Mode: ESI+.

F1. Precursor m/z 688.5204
strong (>30%): 133.0851 [C6H13O3+] 177.1114 688.5189 [precursor]
medium (5-30%): 169.1937 [C12H25+] 175.0980 [C8H15O4+] 213.2201 [C14H29O+] 214.2236 221.1371 [C10H21O5+] 257.2445 [C16H33O2+] 258.2478 265.1663 [C12H25O6+] 301.2713 [C18H37O3+] 671.4909 [C34H71O12+] 672.4978
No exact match. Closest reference: Polidocanol, CCCCCCCCCCCCOCCOCCOCCOCCOCCOCCOCCOCCOCCO ([M+NH4]+ 600.4681), shifted by +88.0524 (+C4H8O2). Likely C34H70O12, observed as [M+NH4]+. The formula is firmer than the structure. It comes off at 513 s.

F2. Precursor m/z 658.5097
strong (>30%): 133.0850 [C6H13O3+] 177.1111 641.4802 [C33H69O11+]
medium (5-30%): 141.1655 [C10H21+] 183.2088 [C13H27+] 221.1363 [C10H21O5+] 227.2364 [C15H31O+] 265.1617 [C12H25O6+] 271.2629 [C17H35O2+] 315.2886 [C19H39O3+] 415.2510 [C18H39O10+] 459.2794 [C20H43O11+] 642.4827 [C32H68NO11+] 658.5059 [precursor]
The ion is C33H72NO11+. Confidence 0.99. It comes off at 542 s.

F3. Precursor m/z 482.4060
strong (>30%): 133.0848 177.1131 283.1740 [C12H27O7+]
medium (5-30%): 117.0920 [C6H13O2+] 134.0896 183.2108 [C13H27+] 195.1224 [C8H19O5+] 221.1413 227.2372 [C15H31O+] 239.1481 [C10H23O6+] 271.2612 284.1760 465.3766 [C25H53O7+] 480.3676
Ion C25H56NO7+, likely [M+NH4]+ of C25H52O7; structure open. Likely class: Organooxygen compounds. Confidence 0.99. It comes off at 549 s.
Structure candidates for C25H52O7 [M+NH4]+, most likely first: CCCCCCCCCCCCCOCCOCCOCCOCCOCCOCCO 0.18; CC(C)CCCCCCCCCCOCCOCCOCCOCCOCCOCCO 0.13; none of these 0.69

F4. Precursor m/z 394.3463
strong (>30%): 394.3459 [precursor]
medium (5-30%): 134.0959 [C9H12N+] 322.2530 [C23H32N+] 323.2578
weak (<5%): 119.0714 135.0992 251.1639 324.2639
Tentative: DODPA (C28H43N, [M+H]+), CC(C)(C)CC(C)(C)c1ccc(Nc2ccc(C(C)(C)CC(C)(C)C)cc2)cc1, or a close isomer. It comes off at 719 s.

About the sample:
Organism listed for the study: Homo sapiens
MS platform: maXis
Health: no asthma
Material: child mattress dust
Study: Mattress Dust
Keywords: asthma
Accession: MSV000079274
